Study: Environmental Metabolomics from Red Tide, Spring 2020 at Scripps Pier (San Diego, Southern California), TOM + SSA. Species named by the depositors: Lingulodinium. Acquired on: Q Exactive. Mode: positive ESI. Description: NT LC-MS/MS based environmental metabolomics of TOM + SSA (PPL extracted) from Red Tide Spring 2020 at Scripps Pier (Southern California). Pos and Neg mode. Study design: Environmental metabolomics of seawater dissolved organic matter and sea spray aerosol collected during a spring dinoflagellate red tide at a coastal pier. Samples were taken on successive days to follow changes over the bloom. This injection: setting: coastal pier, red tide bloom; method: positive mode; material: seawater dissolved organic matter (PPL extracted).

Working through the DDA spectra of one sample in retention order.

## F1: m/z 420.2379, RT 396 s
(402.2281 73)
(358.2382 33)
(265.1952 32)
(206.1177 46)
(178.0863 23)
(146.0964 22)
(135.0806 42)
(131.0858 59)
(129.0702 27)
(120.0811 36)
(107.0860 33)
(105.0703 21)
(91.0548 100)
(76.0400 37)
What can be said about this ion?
Ion C23H34NO6+, likely [M+H]+ of C23H33NO6; structure open. Estimated probability 0.85.
Fragment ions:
402.2281 C23H32NO5+
358.2382 C22H32NO3+
265.1952 C20H25+
206.1177 C12H16NO2+
178.0863 C10H12NO2+
146.0964 C10H12N+
135.0806 C9H11O+
131.0858 C10H11+
129.0702 C10H9+
107.0860 C8H11+
105.0703 C8H9+
91.0548 C7H7+
76.0400 C2H6NO2+

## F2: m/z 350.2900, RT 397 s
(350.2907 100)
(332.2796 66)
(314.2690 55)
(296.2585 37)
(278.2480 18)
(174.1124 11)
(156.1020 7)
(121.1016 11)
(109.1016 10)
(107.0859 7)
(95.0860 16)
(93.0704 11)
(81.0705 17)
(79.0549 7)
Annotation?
Ion C18H40NO5+, likely [M+H]+ of C18H39NO5; structure open. Estimated probability 0.96.
Fragment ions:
350.2907 precursor
332.2796 C18H38NO4+
314.2690 C18H36NO3+
296.2585 C18H34NO2+
278.2480 C18H32NO+
174.1124 C8H16NO3+
156.1020 C8H14NO2+
121.1016 C9H13+
109.1016 C8H13+
107.0859 C8H11+
95.0860 C7H11+
93.0704 C7H9+
81.0705 C6H9+
79.0549 C6H7+

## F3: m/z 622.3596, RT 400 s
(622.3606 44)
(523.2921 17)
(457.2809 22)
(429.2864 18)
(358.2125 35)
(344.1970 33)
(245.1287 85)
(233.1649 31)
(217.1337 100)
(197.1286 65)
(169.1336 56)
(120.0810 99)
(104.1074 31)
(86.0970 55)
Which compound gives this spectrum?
Ion C34H48N5O6+, likely [M+H]+ of C34H47N5O6; structure open. Class: Polypeptides. Estimated probability 0.99.
Fragment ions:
622.3606 precursor
523.2921 C29H39N4O5+
457.2809 C25H37N4O4+
429.2864 C24H37N4O3+
358.2125 C20H28N3O3+
344.1970 C19H26N3O3+
245.1287 C14H17N2O2+
233.1649 C14H21N2O+
217.1337 C13H17N2O+
197.1286 C10H17N2O2+
169.1336 C9H17N2O+
104.1074 C5H14NO+
86.0970 C5H12N+

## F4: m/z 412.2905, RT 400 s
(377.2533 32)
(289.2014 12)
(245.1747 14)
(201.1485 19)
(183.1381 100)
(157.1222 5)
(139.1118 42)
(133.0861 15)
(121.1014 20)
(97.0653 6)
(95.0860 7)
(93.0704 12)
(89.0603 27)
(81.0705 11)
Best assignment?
Ion C19H42NO8+, likely [M+NH4]+ of C19H38O8; structure open. Estimated probability 0.98.
Fragment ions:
377.2533 C19H37O7+
201.1485 C11H21O3+
183.1381 C11H19O2+
157.1222 C9H17O2+
139.1118 C9H15O+
133.0861 C6H13O3+
121.1014 C9H13+
97.0653 C6H9O+
95.0860 C7H11+
93.0704 C7H9+
89.0603 C4H9O2+
81.0705 C6H9+

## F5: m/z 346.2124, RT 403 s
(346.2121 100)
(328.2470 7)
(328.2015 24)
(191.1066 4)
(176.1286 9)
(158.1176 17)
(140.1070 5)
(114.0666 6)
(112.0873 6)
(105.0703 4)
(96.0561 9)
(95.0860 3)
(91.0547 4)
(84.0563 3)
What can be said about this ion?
Tentative composition C19H28N3O3+. Estimated probability 0.65.
Fragment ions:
346.2121 precursor
328.2015 C19H26N3O2+
191.1066 C12H15O2+
176.1286 C8H18NO3+
158.1176 C8H16NO2+
140.1070 C8H14NO+
114.0666 C4H8N3O+
112.0873 C5H10N3+
105.0703 C8H9+
96.0561 C4H6N3+
95.0860 C7H11+
91.0547 C7H7+
84.0563 C3H6N3+

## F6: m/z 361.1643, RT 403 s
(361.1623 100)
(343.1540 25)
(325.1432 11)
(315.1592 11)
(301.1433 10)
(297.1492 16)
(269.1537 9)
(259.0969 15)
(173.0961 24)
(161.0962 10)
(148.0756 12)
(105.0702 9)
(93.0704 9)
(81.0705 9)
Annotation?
Not annotated.

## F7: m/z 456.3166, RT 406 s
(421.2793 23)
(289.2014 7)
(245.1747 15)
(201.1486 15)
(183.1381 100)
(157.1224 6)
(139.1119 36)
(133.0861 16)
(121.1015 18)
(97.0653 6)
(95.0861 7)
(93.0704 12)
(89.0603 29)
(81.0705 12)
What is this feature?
Ion C21H46NO9+, likely [M+NH4]+ of C21H42O9; structure open. Estimated probability 0.96.
Fragment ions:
421.2793 C21H41O8+
245.1747 C13H25O4+
201.1486 C11H21O3+
183.1381 C11H19O2+
157.1224 C9H17O2+
139.1119 C9H15O+
133.0861 C6H13O3+
121.1015 C9H13+
97.0653 C6H9O+
95.0861 C7H11+
93.0704 C7H9+
89.0603 C4H9O2+
81.0705 C6H9+

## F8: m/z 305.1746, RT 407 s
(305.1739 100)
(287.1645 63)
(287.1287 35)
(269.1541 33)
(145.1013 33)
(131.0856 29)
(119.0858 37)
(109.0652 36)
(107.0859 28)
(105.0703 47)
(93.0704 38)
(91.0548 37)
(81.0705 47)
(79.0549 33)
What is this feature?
The ion is C18H25O4+. Estimated probability 1.00.
Fragment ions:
305.1739 precursor
287.1645 C18H23O3+
269.1541 C18H21O2+
145.1013 C11H13+
131.0856 C10H11+
119.0858 C9H11+
109.0652 C7H9O+
107.0859 C8H11+
105.0703 C8H9+
93.0704 C7H9+
91.0548 C7H7+
81.0705 C6H9+
79.0549 C6H7+

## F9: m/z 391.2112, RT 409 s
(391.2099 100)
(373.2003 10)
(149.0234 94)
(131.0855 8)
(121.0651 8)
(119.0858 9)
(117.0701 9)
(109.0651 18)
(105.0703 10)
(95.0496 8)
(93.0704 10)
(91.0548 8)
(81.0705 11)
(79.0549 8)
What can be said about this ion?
The ion is C22H31O6+. This ion alone may not settle the call. Estimated probability 0.98.
Fragment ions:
391.2099 precursor
373.2003 C22H29O5+
149.0234 C8H5O3+
131.0855 C10H11+
121.0651 C8H9O+
119.0858 C9H11+
117.0701 C9H9+
109.0651 C7H9O+
105.0703 C8H9+
95.0496 C6H7O+
93.0704 C7H9+
91.0548 C7H7+
81.0705 C6H9+
79.0549 C6H7+

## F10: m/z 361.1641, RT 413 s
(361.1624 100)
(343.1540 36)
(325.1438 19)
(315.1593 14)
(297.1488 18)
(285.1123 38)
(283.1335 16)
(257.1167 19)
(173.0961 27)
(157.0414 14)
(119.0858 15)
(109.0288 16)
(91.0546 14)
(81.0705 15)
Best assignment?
Not annotated.

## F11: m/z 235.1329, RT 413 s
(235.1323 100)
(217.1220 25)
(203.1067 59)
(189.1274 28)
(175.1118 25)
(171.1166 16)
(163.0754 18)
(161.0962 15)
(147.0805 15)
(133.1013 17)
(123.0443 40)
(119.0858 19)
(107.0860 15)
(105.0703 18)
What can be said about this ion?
The ion is C14H19O3+. Estimated probability 1.00.
Fragment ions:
235.1323 precursor
217.1220 C14H17O2+
203.1067 C13H15O2+
189.1274 C13H17O+
175.1118 C12H15O+
171.1166 C13H15+
163.0754 C10H11O2+
161.0962 C11H13O+
147.0805 C10H11O+
133.1013 C10H13+
123.0443 C7H7O2+
119.0858 C9H11+
107.0860 C8H11+
105.0703 C8H9+

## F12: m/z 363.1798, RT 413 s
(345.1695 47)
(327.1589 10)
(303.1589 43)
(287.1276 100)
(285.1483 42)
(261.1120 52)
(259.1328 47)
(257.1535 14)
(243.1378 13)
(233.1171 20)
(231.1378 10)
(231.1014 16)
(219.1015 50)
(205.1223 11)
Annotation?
Ion C20H27O6+, likely [M+H]+ of C20H26O6; structure open. Estimated probability 0.97.
Fragment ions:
345.1695 C20H25O5+
327.1589 C20H23O4+
303.1589 C18H23O4+
287.1276 C17H19O4+
285.1483 C18H21O3+
261.1120 C15H17O4+
259.1328 C16H19O3+
257.1535 C17H21O2+
243.1378 C16H19O2+
233.1171 C14H17O3+
231.1378 C15H19O2+
231.1014 C14H15O3+
219.1015 C13H15O3+
205.1223 C13H17O2+

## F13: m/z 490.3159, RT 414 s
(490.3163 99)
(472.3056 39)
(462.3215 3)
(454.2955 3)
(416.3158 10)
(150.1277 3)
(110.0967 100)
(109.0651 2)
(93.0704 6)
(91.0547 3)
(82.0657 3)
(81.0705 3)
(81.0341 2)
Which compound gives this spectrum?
The ion is C28H44NO6+. Estimated probability 1.00.
Fragment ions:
490.3163 precursor
472.3056 C28H42NO5+
416.3158 C26H42NO3+
110.0967 C7H12N+
93.0704 C7H9+

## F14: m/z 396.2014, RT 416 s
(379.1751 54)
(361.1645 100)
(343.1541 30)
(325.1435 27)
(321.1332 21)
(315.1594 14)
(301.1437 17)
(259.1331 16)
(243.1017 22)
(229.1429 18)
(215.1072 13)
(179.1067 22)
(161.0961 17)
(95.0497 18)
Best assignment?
Ion C20H30NO7+, likely [M+NH4]+ of C20H26O7; structure open. Estimated probability 0.99.
Fragment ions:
379.1751 C20H27O7+
361.1645 C20H25O6+
343.1541 C20H23O5+
325.1435 C20H21O4+
321.1332 C17H21O6+
315.1594 C19H23O4+
301.1437 C18H21O4+
259.1331 C16H19O3+
229.1429 C12H21O4+
215.1072 C14H15O2+
179.1067 C11H15O2+
161.0961 C11H13O+
95.0497 C6H7O+

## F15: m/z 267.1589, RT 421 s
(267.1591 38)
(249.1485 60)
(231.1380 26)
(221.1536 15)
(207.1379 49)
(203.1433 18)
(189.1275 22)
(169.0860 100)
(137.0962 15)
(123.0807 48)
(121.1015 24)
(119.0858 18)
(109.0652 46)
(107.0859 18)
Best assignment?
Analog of parthenolide (C=C1C(=O)OC2C1CCC(C)=CCCC1(C)OC21); mass difference +18.0106, +H2O. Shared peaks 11, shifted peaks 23. Ion formula C15H23O4+. Treat the relationship as a lead only.
Fragment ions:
267.1591 precursor
249.1485 C15H21O3+
231.1380 C15H19O2+
221.1536 C14H21O2+
207.1379 C13H19O2+
203.1433 C14H19O+
189.1275 C13H17O+
169.0860 C9H13O3+
137.0962 C9H13O+
123.0807 C8H11O+
121.1015 C9H13+
119.0858 C9H11+
109.0652 C7H9O+
107.0859 C8H11+

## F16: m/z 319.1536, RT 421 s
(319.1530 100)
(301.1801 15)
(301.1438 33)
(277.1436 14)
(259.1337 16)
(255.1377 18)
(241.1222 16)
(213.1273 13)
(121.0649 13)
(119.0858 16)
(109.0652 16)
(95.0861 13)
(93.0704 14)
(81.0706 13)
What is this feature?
Ion C18H23O5+, likely [M+H]+ of C18H22O5; structure open. Estimated probability 0.87.
Fragment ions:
319.1530 precursor
301.1438 C18H21O4+
277.1436 C16H21O4+
259.1337 C16H19O3+
255.1377 C17H19O2+
241.1222 C16H17O2+
213.1273 C15H17O+
121.0649 C8H9O+
119.0858 C9H11+
109.0652 C7H9O+
95.0861 C7H11+
93.0704 C7H9+
81.0706 C6H9+

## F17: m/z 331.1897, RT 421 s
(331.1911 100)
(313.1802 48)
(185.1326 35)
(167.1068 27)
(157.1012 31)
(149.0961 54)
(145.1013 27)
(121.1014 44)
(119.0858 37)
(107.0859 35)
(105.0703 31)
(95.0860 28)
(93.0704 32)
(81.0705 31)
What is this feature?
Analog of 9-hydroxy-1,4a-dimethyl-7-propan-2-yl-2,3,4,9,10,10a-hexahydrophenanthrene-1-carboxylic acid (CC(C)c1ccc2c(c1)C(O)CC1C(C)(C(=O)O)CCCC21C); mass difference +13.9793, +O -H2. (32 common, 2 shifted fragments) That gives C20H26O4 ([M+H]+). Treat the relationship as a lead only.
Fragment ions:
331.1911 precursor
185.1326 C14H17+
157.1012 C12H13+
149.0961 C10H13O+
145.1013 C11H13+
121.1014 C9H13+
119.0858 C9H11+
107.0859 C8H11+
105.0703 C8H9+
95.0860 C7H11+
93.0704 C7H9+
81.0705 C6H9+

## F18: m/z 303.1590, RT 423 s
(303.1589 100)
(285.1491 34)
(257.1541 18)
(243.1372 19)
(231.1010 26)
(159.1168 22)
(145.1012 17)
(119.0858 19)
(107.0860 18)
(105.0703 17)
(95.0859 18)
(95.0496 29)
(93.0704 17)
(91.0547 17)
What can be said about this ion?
The ion is C18H23O4+. Estimated probability 1.00.
Fragment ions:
303.1589 precursor
285.1491 C18H21O3+
257.1541 C17H21O2+
231.1010 C14H15O3+
159.1168 C12H15+
145.1012 C11H13+
119.0858 C9H11+
107.0860 C8H11+
105.0703 C8H9+
95.0859 C7H11+
95.0496 C6H7O+
93.0704 C7H9+
91.0547 C7H7+

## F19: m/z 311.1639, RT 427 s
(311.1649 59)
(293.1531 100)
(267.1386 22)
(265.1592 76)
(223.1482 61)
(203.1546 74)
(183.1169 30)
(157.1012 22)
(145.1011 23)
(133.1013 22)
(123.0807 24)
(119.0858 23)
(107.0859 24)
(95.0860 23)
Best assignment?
The ion is C20H23O3+. Estimated probability 1.00.
Fragment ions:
311.1649 precursor
293.1531 C20H21O2+
267.1386 C18H19O2+
265.1592 C19H21O+
223.1482 C17H19+
183.1169 C14H15+
157.1012 C12H13+
145.1011 C11H13+
133.1013 C10H13+
123.0807 C8H11O+
119.0858 C9H11+
107.0859 C8H11+
95.0860 C7H11+

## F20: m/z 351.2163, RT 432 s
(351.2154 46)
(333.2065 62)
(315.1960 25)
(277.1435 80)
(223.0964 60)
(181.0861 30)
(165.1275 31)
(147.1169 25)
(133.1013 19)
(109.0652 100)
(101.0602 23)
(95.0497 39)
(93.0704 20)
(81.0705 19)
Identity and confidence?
The ion is C20H31O5+. Estimated probability 1.00.
Fragment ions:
351.2154 precursor
333.2065 C20H29O4+
315.1960 C20H27O3+
277.1435 C16H21O4+
223.0964 C12H15O4+
181.0861 C10H13O3+
165.1275 C11H17O+
147.1169 C11H15+
133.1013 C10H13+
109.0652 C7H9O+
101.0602 C5H9O2+
95.0497 C6H7O+
93.0704 C7H9+
81.0705 C6H9+

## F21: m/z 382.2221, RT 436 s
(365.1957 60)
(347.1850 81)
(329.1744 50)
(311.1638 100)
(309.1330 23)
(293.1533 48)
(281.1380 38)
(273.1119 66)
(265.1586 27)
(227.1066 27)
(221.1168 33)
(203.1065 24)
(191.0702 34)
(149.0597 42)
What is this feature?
Ion C20H32NO6+, likely [M+NH4]+ of C20H28O6; structure open. Estimated probability 0.99.
Fragment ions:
365.1957 C20H29O6+
347.1850 C20H27O5+
329.1744 C20H25O4+
311.1638 C20H23O3+
309.1330 C16H21O6+
293.1533 C20H21O2+
281.1380 C15H21O5+
265.1586 C19H21O+
221.1168 C13H17O3+
203.1065 C13H15O2+
191.0702 C11H11O3+
149.0597 C9H9O2+

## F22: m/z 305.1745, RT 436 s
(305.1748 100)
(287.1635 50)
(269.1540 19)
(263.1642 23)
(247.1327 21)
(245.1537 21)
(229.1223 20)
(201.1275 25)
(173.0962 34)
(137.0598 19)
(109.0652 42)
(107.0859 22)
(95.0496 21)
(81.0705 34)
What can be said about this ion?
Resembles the [M+H-2H2O]+ spectrum of Dihydroartemisinin (CC1CCC2C(C)C(O)OC3OC4(C)CCC1C32OO4, m/z 249.1485); the precursor differs by +C3H4O. (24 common, 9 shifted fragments) That gives C18H25O4+. The scaffold is a hypothesis.
Fragment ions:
305.1748 precursor
287.1635 C18H23O3+
269.1540 C18H21O2+
247.1327 C15H19O3+
245.1537 C16H21O2+
229.1223 C15H17O2+
201.1275 C14H17O+
173.0962 C12H13O+
137.0598 C8H9O2+
109.0652 C7H9O+
107.0859 C8H11+
95.0496 C6H7O+
81.0705 C6H9+

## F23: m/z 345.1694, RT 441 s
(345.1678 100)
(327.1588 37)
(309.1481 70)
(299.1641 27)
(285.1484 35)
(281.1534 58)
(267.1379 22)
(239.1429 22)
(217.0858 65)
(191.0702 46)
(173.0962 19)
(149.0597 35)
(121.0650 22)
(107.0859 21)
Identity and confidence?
No confident match or formula.

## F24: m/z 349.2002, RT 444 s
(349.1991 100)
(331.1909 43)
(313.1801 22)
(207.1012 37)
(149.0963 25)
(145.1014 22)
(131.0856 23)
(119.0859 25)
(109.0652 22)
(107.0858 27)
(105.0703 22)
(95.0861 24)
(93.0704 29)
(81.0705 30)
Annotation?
No confident match or formula.

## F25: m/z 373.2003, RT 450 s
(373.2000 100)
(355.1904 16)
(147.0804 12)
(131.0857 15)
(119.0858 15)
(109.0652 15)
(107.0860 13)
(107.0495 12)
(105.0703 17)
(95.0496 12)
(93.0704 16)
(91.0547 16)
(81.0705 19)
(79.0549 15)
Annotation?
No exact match. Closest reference: Canrenoic acid, CC12CCC(=O)C=C1C=CC1C2CCC2(C)C1CCC2(O)CCC(=O)O ([M+H]+ 359.2217), shifted by +13.9793 (+O -H2). (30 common, 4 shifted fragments) Ion C22H29O5+, neutral C22H28O5. The formula is firmer than the structure.
Fragment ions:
373.2000 precursor
147.0804 C10H11O+
131.0857 C10H11+
119.0858 C9H11+
109.0652 C7H9O+
107.0860 C8H11+
107.0495 C7H7O+
105.0703 C8H9+
95.0496 C6H7O+
93.0704 C7H9+
91.0547 C7H7+
81.0705 C6H9+
79.0549 C6H7+

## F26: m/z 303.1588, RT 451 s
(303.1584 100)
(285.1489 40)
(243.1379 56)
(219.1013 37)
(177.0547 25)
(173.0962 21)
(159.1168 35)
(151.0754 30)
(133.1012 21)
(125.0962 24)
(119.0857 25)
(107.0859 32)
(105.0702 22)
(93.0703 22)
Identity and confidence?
The ion is C18H23O4+. Estimated probability 1.00.
Fragment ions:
303.1584 precursor
285.1489 C18H21O3+
243.1379 C16H19O2+
219.1013 C13H15O3+
177.0547 C10H9O3+
173.0962 C12H13O+
159.1168 C12H15+
151.0754 C9H11O2+
133.1012 C10H13+
125.0962 C8H13O+
119.0857 C9H11+
107.0859 C8H11+
105.0702 C8H9+
93.0703 C7H9+

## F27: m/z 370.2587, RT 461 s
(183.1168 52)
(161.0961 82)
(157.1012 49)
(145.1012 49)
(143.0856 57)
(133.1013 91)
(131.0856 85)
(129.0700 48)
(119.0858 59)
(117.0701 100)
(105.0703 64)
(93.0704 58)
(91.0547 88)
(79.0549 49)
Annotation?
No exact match. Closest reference: 7-hydroxy-1,4a-dimethyl-9-oxo-7-propan-2-yl-2,3,4,4b,5,6,10,10a-octahydrophenanthrene-1-carboxylic acid, CC(C)C1(O)C=C2C(=O)CC3C(C)(C(=O)O)CCCC3(C)C2CC1 ([M+NH4]+ 352.2482), shifted by +18.0106 (+H2O). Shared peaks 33, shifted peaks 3. Ion formula C20H36NO5+. The scaffold is a hypothesis.
Fragment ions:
183.1168 C14H15+
161.0961 C11H13O+
157.1012 C12H13+
145.1012 C11H13+
143.0856 C11H11+
133.1013 C10H13+
131.0856 C10H11+
129.0700 C10H9+
119.0858 C9H11+
117.0701 C9H9+
105.0703 C8H9+
93.0704 C7H9+
91.0547 C7H7+
79.0549 C6H7+

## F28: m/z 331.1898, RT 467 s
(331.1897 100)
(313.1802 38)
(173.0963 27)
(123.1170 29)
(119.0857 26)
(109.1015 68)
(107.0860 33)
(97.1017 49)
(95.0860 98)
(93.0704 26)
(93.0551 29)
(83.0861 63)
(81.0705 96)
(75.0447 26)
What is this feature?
The ion is C20H27O4+. Estimated probability 1.00.
Fragment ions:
331.1897 precursor
313.1802 C20H25O3+
173.0963 C12H13O+
123.1170 C9H15+
119.0857 C9H11+
109.1015 C8H13+
107.0860 C8H11+
97.1017 C7H13+
95.0860 C7H11+
93.0704 C7H9+
93.0551 C3H9O3+
83.0861 C6H11+
81.0705 C6H9+
75.0447 C3H7O2+

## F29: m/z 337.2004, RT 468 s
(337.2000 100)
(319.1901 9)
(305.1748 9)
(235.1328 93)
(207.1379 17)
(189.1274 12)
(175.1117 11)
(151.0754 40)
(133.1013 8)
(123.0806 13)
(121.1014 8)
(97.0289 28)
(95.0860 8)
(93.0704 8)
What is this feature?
The ion is C19H29O5+. Estimated probability 1.00.
Fragment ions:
337.2000 precursor
319.1901 C19H27O4+
305.1748 C18H25O4+
235.1328 C14H19O3+
207.1379 C13H19O2+
189.1274 C13H17O+
175.1117 C12H15O+
151.0754 C9H11O2+
133.1013 C10H13+
123.0806 C8H11O+
121.1014 C9H13+
97.0289 C5H5O2+
95.0860 C7H11+
93.0704 C7H9+

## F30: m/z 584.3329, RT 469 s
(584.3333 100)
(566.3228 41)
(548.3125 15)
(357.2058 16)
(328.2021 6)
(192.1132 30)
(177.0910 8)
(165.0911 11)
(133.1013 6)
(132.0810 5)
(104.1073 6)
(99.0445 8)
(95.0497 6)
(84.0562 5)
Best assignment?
The ion is C32H46N3O7+. Estimated probability 0.93.
Fragment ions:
584.3333 precursor
566.3228 C32H44N3O6+
548.3125 C32H42N3O5+
357.2058 C22H29O4+
328.2021 C19H26N3O2+
192.1132 C10H14N3O+
177.0910 C11H13O2+
165.0911 C10H13O2+
133.1013 C10H13+
132.0810 C9H10N+
104.1073 C5H14NO+
99.0445 C5H7O2+
95.0497 C6H7O+
84.0562 C3H6N3+
Structure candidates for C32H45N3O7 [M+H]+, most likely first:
CCNC(CCC1=CCNC(N)=C1)COc1cc(C2CC(O)CC(CCc3ccc(O)c(OC)c3)O2)cc(OC)c1O, p=10%
not listed, p=90%
